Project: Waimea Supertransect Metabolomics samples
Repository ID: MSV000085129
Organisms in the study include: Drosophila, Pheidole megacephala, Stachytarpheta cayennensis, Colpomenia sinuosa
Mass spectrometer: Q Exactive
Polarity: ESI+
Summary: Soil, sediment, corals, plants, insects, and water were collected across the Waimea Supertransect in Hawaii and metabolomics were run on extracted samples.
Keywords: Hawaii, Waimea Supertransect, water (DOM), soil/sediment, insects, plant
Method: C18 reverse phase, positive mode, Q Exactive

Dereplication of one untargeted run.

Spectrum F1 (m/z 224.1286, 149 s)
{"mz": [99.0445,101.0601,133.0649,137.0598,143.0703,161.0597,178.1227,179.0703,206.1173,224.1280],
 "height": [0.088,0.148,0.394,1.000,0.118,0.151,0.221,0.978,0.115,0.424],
 "assignment": ["C5H7O2+","C5H9O2+","C9H9O+","C8H9O2+","C7H11O3+","C10H9O2+","C11H16NO+","C10H11O3+","C12H16NO2+","precursor"]}
Which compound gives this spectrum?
The ion is C12H18NO3+. Estimated probability 1.00.

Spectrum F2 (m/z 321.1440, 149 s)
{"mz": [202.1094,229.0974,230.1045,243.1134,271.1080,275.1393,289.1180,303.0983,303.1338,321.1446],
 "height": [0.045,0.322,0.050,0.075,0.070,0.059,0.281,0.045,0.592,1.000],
 "assignment": ["","C13H13N2O2+","","C14H15N2O2+","C15H15N2O3+","C15H19N2O3+","C15H17N2O4+","","C16H19N2O4+","precursor"]}
Identity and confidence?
The ion is C16H21N2O5+. Estimated probability 1.00.

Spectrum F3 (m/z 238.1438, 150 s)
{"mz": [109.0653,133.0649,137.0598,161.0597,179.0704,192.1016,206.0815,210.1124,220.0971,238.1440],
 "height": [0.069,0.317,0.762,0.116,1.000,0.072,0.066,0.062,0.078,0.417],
 "assignment": ["C7H9O+","C9H9O+","C8H9O2+","C10H9O2+","C10H11O3+","C11H14NO2+","","C11H16NO3+","","precursor"]}
What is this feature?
The ion is C13H20NO3+. Class: Carboxylic acids and derivatives. Estimated probability 1.00.

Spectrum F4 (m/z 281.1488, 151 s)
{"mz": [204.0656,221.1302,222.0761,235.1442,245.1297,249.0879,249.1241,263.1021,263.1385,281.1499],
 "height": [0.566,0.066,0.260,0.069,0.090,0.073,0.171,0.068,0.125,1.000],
 "assignment": ["C11H10NO3+","C12H17N2O2+","C11H12NO4+","C13H19N2O2+","C14H17N2O2+","","C13H17N2O3+","","C14H19N2O3+","precursor"]}
Annotation?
Ion formula probably C14H21N2O4+. Estimated probability 0.57.

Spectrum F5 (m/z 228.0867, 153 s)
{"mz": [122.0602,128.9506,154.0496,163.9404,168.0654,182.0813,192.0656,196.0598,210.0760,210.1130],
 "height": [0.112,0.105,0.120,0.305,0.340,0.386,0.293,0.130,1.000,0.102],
 "assignment": ["C7H8NO+","","C7H8NO3+","","C8H10NO3+","C9H12NO3+","C10H10NO3+","","C10H12NO4+",""]}
Best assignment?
Likely formula C10H13NO5 ([M+H]+, ion C10H14NO5+). Estimated probability 0.84.

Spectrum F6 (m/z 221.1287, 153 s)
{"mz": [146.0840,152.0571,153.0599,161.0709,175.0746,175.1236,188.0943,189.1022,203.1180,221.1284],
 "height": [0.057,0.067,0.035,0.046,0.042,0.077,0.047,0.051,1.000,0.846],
 "assignment": ["","","","C9H9N2O+","","C11H15N2+","","C11H13N2O+","C12H15N2O+","precursor"]}
What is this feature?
Likely formula C12H16N2O2 ([M+H]+, ion C12H17N2O2+). Estimated probability 0.76.

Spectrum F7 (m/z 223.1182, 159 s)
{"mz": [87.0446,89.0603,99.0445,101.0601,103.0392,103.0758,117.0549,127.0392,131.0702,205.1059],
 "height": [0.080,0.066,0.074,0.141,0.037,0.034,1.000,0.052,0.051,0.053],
 "assignment": ["C4H7O2+","C4H9O2+","C5H7O2+","C5H9O2+","","","C5H9O3+","C6H7O3+","C6H11O3+",""]}
What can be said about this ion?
Likely formula C9H18O6 ([M+H]+, ion C9H19O6+). Estimated probability 0.95.

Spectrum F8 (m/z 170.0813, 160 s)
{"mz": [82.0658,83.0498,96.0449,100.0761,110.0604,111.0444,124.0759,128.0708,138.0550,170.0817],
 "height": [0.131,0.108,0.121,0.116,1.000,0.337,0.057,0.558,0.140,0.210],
 "assignment": ["C5H8N+","C5H7O+","C5H6NO+","C5H10NO+","C6H8NO+","C6H7O2+","C7H10NO+","C6H10NO2+","C7H8NO2+","precursor"]}
What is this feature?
The ion is C8H12NO3+. Estimated probability 0.99.

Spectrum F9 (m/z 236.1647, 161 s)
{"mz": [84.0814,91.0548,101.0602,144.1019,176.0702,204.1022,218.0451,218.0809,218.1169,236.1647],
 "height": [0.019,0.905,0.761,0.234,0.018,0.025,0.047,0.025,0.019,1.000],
 "assignment": ["","C7H7+","C5H9O2+","C7H14NO2+","","","","","","precursor"]}
Identity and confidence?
The ion is C14H22NO2+. Estimated probability 0.99.
Chance of each structure: benzyl-(4-methoxy-4-oxobutyl)-dimethylazanium, COC(=O)CCC[N+](C)(C)Cc1ccccc1 as [M]+ 24%; 5-(1-phenylpropan-2-ylamino)pentanoic acid, CC(Cc1ccccc1)NCCCCC(=O)O as [M+H]+ 5%; something else 71%

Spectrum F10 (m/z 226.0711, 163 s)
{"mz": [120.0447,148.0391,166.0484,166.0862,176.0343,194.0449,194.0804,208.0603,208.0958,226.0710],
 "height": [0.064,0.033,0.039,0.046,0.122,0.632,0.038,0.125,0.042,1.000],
 "assignment": ["C7H6NO+","C8H6NO2+","","","C9H6NO3+","C9H8NO4+","","C10H10NO4+","","precursor"]}
Best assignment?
Likely formula C10H11NO5 ([M+H]+, ion C10H12NO5+). Estimated probability 0.94.

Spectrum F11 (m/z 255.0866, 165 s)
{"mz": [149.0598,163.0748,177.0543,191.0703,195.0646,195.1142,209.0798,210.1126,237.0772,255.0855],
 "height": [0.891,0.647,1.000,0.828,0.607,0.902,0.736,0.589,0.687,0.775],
 "assignment": ["C9H9O2+","","C10H9O3+","C11H11O3+","","","","","C12H13O5+","precursor"]}
Which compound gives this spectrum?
The ion is C12H15O6+. Estimated probability 1.00.

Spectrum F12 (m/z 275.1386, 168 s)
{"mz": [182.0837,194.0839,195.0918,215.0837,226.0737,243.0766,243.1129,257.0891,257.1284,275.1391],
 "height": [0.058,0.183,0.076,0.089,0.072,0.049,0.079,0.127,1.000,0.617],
 "assignment": ["","C13H10N2+•","C13H11N2+","","","","C14H15N2O2+","","C15H17N2O2+","precursor"]}
Identity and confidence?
Ion formula probably C15H19N2O3+. Estimated probability 0.81.

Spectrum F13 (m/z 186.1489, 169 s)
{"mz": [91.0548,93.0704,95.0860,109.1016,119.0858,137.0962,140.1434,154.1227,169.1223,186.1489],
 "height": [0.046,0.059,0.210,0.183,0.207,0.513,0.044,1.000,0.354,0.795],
 "assignment": ["C7H7+","C7H9+","C7H11+","C8H13+","C9H11+","C9H13O+","C9H18N+","C9H16NO+","C10H17O2+","precursor"]}
Annotation?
The ion is C10H20NO2+. Class: Carboxylic acids and derivatives. Estimated probability 1.00.

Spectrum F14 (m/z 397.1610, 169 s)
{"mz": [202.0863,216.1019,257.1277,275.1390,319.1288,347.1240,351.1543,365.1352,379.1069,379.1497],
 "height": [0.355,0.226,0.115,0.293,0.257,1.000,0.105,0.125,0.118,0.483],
 "assignment": ["C12H12NO2+","C13H14NO2+","C12H19NO5+•","C15H19N2O3+","C16H19N2O5+","C17H19N2O6+","C17H23N2O6+","C17H21N2O7+","","C18H23N2O7+"]}
Annotation?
Best formula C18H24N2O8 as [M+H]+; not identified further.

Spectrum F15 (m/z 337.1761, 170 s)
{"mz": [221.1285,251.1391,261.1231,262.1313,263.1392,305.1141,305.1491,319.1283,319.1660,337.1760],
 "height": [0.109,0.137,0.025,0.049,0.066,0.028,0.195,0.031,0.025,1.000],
 "assignment": ["C12H17N2O2+","C13H19N2O3+","C14H17N2O3+","C14H18N2O3+•","C14H19N2O3+","","C16H21N2O4+","","C17H23N2O4+","precursor"]}
Annotation?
The ion is C17H25N2O5+. Estimated probability 0.96.

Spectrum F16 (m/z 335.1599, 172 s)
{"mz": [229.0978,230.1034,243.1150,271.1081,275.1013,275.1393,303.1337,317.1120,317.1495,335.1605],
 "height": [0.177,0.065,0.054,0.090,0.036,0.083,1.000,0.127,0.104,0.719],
 "assignment": ["C13H13N2O2+","","C14H15N2O2+","C15H15N2O3+","","C15H19N2O3+","C16H19N2O4+","","C17H21N2O4+","precursor"]}
What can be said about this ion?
The ion is C17H23N2O5+. Estimated probability 0.90.

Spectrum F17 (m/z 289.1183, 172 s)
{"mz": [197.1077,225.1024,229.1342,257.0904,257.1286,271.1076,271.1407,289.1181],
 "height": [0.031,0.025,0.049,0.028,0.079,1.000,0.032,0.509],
 "assignment": ["","","","","","C15H15N2O3+","","precursor"]}
What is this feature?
The ion is C15H17N2O4+. Estimated probability 1.00.

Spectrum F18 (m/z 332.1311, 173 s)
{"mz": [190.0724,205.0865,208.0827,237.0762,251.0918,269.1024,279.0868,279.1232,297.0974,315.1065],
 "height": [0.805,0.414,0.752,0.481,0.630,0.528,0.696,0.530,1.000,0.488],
 "assignment": ["C7H12NO5+","C12H13O3+","C7H14NO6+","C12H13O5+","C13H15O5+","C13H17O6+","C14H15O6+","","C14H17O7+",""]}
Identity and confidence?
The ion is C14H22NO8+. Estimated probability 0.93.

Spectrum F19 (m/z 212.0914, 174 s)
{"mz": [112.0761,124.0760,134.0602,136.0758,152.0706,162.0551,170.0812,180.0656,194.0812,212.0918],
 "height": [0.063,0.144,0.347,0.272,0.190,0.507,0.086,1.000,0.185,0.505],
 "assignment": ["C6H10NO+","C7H10NO+","C8H8NO+","C8H10NO+","C8H10NO2+","C9H8NO2+","C8H12NO3+","C9H10NO3+","C10H12NO3+","precursor"]}
Which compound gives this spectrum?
The ion is C10H14NO4+. Estimated probability 1.00.

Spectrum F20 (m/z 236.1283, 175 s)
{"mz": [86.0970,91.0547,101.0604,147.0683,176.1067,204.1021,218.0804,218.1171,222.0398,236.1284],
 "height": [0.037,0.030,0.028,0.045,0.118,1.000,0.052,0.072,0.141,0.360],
 "assignment": ["","","","","C11H14NO+","C12H14NO2+","","C13H16NO2+","","precursor"]}
Which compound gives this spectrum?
Likely formula C13H17NO3 ([M+H]+, ion C13H18NO3+). Estimated probability 0.85.

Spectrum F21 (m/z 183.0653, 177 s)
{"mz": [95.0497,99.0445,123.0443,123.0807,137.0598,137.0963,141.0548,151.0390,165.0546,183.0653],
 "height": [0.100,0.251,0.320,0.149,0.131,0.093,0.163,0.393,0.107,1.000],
 "assignment": ["C6H7O+","C5H7O2+","C7H7O2+","","C8H9O2+","","C7H9O3+","C8H7O3+","C9H9O3+","precursor"]}
Best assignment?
The ion is C9H11O4+. Estimated probability 1.00.

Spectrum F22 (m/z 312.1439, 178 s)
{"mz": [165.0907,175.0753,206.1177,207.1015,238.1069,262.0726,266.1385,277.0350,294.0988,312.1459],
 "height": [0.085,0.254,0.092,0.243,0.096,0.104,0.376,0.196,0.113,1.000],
 "assignment": ["C10H13O2+","C11H11O2+","C12H16NO2+","C12H15O3+","C12H16NO4+","","C14H20NO4+","","","precursor"]}
What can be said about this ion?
Likely formula C15H21NO6 ([M+H]+, ion C15H22NO6+). Estimated probability 0.76.
Chance of each structure for C15H21NO6 [M+H]+: Domoic acid, CC(=CC=CC(C)C(=O)O)C1CNC(C(=O)O)C1CC(=O)O 16%; something else 84%

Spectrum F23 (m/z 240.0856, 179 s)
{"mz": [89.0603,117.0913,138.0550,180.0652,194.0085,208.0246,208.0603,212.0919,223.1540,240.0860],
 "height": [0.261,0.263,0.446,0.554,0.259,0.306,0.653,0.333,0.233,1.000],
 "assignment": ["C4H9O2+","","C7H8NO2+","C9H10NO3+","","","C10H10NO4+","C10H14NO4+","","precursor"]}
Annotation?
The ion is C11H14NO5+. Estimated probability 1.00.

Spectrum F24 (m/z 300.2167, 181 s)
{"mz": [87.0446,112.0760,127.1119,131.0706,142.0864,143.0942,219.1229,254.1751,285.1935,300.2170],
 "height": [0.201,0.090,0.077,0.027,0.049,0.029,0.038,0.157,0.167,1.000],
 "assignment": ["C4H7O2+","C6H10NO+","C8H15O+","C6H11O3+","C7H12NO2+","","","C14H24NO3+","","precursor"]}
What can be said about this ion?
The ion is C16H30NO4+. Estimated probability 0.98.

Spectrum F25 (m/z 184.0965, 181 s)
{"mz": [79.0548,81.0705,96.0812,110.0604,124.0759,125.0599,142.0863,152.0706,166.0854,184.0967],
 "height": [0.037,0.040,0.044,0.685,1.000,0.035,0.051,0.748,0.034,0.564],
 "assignment": ["","C6H9+","C6H10N+","C6H8NO+","C7H10NO+","","C7H12NO2+","C8H10NO2+","","precursor"]}
Best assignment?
Likely formula C9H13NO3 ([M+H]+, ion C9H14NO3+). Estimated probability 0.82.

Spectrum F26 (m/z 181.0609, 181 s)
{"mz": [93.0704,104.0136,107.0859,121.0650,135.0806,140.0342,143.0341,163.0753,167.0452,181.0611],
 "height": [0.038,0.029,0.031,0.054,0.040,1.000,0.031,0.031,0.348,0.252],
 "assignment": ["","","","","","C6H6NO3+","","","C7H7N2O3+","precursor"]}
Best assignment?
The ion is C8H9N2O3+. Class: Pyridines and derivatives. Estimated probability 1.00.

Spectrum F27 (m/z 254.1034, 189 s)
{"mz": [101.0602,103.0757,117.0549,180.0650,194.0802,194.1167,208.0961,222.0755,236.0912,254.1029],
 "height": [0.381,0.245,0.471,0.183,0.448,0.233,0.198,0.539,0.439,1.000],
 "assignment": ["C5H9O2+","C5H11O2+","C5H9O3+","","","","","C11H12NO4+","C12H14NO4+","precursor"]}
What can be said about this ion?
The ion is C12H16NO5+. Estimated probability 1.00.

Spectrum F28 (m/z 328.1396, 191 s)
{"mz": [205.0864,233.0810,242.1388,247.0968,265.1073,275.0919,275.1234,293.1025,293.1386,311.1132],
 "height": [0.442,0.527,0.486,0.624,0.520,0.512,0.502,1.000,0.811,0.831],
 "assignment": ["C12H13O3+","C13H13O4+","C12H20NO4+","C14H15O4+","C14H17O5+","C15H15O5+","","C15H17O6+","","C15H19O7+"]}
Identity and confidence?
The ion is C15H22NO7+. Estimated probability 1.00.

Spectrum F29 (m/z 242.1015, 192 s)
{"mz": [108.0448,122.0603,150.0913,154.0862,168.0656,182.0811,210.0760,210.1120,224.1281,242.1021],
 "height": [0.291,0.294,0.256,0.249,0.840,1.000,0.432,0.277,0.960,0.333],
 "assignment": ["C6H6NO+","C7H8NO+","C9H12NO+","C8H12NO2+","C8H10NO3+","C9H12NO3+","C10H12NO4+","","","precursor"]}
Best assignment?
Likely formula C11H15NO5 ([M+H]+, ion C11H16NO5+). Estimated probability 0.95.

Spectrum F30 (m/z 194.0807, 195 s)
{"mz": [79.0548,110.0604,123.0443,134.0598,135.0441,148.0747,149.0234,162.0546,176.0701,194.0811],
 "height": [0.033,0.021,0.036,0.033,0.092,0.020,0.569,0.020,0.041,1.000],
 "assignment": ["C6H7+","","C7H7O2+","C8H8NO+","C8H7O2+","","C8H5O3+","","","precursor"]}
Annotation?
The ion is C10H12NO3+. Estimated probability 1.00.
